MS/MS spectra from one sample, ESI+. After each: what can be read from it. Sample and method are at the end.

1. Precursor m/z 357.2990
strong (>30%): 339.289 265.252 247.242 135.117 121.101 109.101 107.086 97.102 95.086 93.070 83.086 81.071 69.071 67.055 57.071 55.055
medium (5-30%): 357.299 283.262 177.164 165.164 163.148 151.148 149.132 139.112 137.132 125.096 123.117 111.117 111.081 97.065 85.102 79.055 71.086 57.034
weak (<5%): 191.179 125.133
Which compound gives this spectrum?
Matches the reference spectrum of MG 18:1: C21H40O4, ion [M+H]+. Belongs to monoacylglycerol. Retention time: 2523 s.

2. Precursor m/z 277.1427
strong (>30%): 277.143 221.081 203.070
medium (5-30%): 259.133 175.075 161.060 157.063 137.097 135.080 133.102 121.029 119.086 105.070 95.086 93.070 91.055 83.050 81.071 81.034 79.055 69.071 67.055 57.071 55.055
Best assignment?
The ion is C16H21O4+. Retention time: 2528 s.

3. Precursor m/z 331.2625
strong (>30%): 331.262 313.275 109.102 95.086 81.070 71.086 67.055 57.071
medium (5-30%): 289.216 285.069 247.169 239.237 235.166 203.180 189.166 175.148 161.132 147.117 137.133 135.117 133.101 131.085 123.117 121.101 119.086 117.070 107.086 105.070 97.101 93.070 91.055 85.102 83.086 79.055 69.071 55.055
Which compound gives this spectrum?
The ion is C22H35O2+. Retention time: 2530 s.

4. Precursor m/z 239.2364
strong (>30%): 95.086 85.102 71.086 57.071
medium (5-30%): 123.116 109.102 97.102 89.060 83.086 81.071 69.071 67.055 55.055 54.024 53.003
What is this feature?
The ion is C16H31O+. Likely class: Fatty Acyls. Retention time: 2467 s.

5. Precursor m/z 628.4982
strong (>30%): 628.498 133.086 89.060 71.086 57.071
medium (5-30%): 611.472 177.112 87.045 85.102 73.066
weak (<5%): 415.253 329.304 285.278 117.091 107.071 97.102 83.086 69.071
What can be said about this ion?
C32H70NO10+; most likely C32H66O10 as [M+NH4]+. No structure assigned. Likely class: Organooxygen compounds. Retention time: 2570 s.
Structure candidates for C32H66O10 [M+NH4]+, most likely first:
  CCCCCCCCCCCCCCOCCOCCOCCOCCOCCOCCOCCOCCOCCO: 50%
  something else: 50%

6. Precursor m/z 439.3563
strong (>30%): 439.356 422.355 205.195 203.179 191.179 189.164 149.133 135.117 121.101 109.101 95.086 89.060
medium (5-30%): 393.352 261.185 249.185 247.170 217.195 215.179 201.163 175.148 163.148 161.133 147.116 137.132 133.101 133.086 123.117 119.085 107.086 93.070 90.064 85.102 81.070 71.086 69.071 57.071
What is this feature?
The ion is C30H47O2+. Likely class: Prenol lipids. Retention time: 2467 s.

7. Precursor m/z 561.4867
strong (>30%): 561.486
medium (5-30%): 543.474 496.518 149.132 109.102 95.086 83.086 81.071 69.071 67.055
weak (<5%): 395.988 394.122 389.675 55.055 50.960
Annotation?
The ion is C36H65O4+. Retention time: 2547 s.

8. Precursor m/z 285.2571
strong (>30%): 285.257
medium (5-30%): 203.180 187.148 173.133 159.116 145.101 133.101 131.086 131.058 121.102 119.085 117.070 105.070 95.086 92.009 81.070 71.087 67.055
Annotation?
The ion is C21H33+. Retention time: 2556 s.

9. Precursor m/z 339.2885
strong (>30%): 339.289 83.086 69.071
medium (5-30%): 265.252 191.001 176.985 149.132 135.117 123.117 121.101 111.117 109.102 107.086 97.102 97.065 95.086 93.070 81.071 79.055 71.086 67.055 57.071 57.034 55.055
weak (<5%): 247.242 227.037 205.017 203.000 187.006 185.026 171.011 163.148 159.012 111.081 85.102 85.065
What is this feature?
The ion is C21H39O3+. Likely class: Glycerolipids. Retention time: 2526 s.

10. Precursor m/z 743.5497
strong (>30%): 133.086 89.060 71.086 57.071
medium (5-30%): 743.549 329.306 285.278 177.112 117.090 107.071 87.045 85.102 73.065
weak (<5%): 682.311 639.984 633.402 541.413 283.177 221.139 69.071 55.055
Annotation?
C38H79O13+; most likely C38H78O13 as [M+H]+. No structure assigned. Likely class: Organooxygen compounds. Retention time: 2538 s.
Structure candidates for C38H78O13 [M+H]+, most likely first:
  CCCCCCCCCCCCCCOCCOCCOCCOCCOCCOCCOCCOCCOCCOCCOCCOCCO: 48%
  something else: 52%

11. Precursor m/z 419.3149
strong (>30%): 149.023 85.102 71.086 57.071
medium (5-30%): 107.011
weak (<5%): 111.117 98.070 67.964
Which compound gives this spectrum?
No confident match or formula. Retention time: 2496 s.

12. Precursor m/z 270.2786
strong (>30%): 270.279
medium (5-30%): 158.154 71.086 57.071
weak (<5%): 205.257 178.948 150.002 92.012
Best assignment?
C17H36NO+; most likely C17H35NO as [M+H]+. No structure assigned. Retention time: 2542 s.
Structure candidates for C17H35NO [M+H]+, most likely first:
  N,N-bis(2-ethylhexyl)formamide, CCCCC(CC)CN(C=O)CC(CC)CCCC: 24%
  N,N-dioctylformamide, CCCCCCCCN(C=O)CCCCCCCC: 6%
  N-octylnonanamide, CCCCCCCCNC(=O)CCCCCCCC: 4%
  something else: 66%

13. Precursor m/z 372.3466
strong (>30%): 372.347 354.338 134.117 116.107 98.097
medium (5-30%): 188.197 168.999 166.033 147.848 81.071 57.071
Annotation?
C22H46NO3+; most likely C22H45NO3 as [M+H]+. No structure assigned. Likely class: Fatty Acyls. Retention time: 2492 s.
Structure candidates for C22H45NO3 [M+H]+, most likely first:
  N,N-bis(2-hydroxypropyl)hexadecanamide, CCCCCCCCCCCCCCCC(=O)N(CC(C)O)CC(C)O: 47%
  something else: 53%

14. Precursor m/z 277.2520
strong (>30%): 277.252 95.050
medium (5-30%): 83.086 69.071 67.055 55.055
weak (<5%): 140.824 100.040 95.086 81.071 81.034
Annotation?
The ion is C19H33O+. Retention time: 2593 s.
Structure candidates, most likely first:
  1-(furan-2-yl)pentadecan-1-ol, CCCCCCCCCCCCCCC(O)c1ccco1 as [M+H-H2O]+: 8%
  2-[(E)-pentadec-1-enyl]furan, CCCCCCCCCCCCCC=Cc1ccco1 as [M+H]+: 6%
  something else: 86%

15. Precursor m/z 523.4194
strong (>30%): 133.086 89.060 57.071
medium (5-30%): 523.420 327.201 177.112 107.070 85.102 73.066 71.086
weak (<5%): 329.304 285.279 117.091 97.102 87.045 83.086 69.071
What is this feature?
C28H59O8+; most likely C28H58O8 as [M+H]+. No structure assigned. Likely class: Organooxygen compounds. Retention time: 2590 s.
Structure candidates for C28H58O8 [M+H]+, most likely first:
  CCCCCCCCCCCCCCOCCOCCOCCOCCOCCOCCOCCO: 48%
  CCCCCCCCCCCC(C)COCCOCCOCCOCCOCCOCCOCCO (in silico): 3%
  something else: 49%

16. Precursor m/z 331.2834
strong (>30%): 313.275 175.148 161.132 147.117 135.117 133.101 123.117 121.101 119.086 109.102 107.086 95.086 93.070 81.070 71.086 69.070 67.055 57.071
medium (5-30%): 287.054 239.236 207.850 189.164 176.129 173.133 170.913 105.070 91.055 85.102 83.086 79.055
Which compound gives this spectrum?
C19H39O4+; most likely C19H38O4 as [M+H]+. No structure assigned. Retention time: 2535 s.

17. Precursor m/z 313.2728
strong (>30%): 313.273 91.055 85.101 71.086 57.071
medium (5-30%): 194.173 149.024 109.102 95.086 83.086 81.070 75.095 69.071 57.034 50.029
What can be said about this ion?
The ion is C19H37O3+. Retention time: 2525 s.

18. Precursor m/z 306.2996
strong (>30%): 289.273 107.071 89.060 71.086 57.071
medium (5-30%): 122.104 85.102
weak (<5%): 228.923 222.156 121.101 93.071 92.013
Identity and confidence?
C17H40NO3+; most likely C17H36O3 as [M+NH4]+. No structure assigned. Likely class: Organooxygen compounds. Retention time: 2488 s.
Structure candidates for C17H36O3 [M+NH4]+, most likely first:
  2-(2-tridecoxyethoxy)ethanol, CCCCCCCCCCCCCOCCOCCO: 16%
  something else: 84%

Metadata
Acquired on: Q Exactive
Sample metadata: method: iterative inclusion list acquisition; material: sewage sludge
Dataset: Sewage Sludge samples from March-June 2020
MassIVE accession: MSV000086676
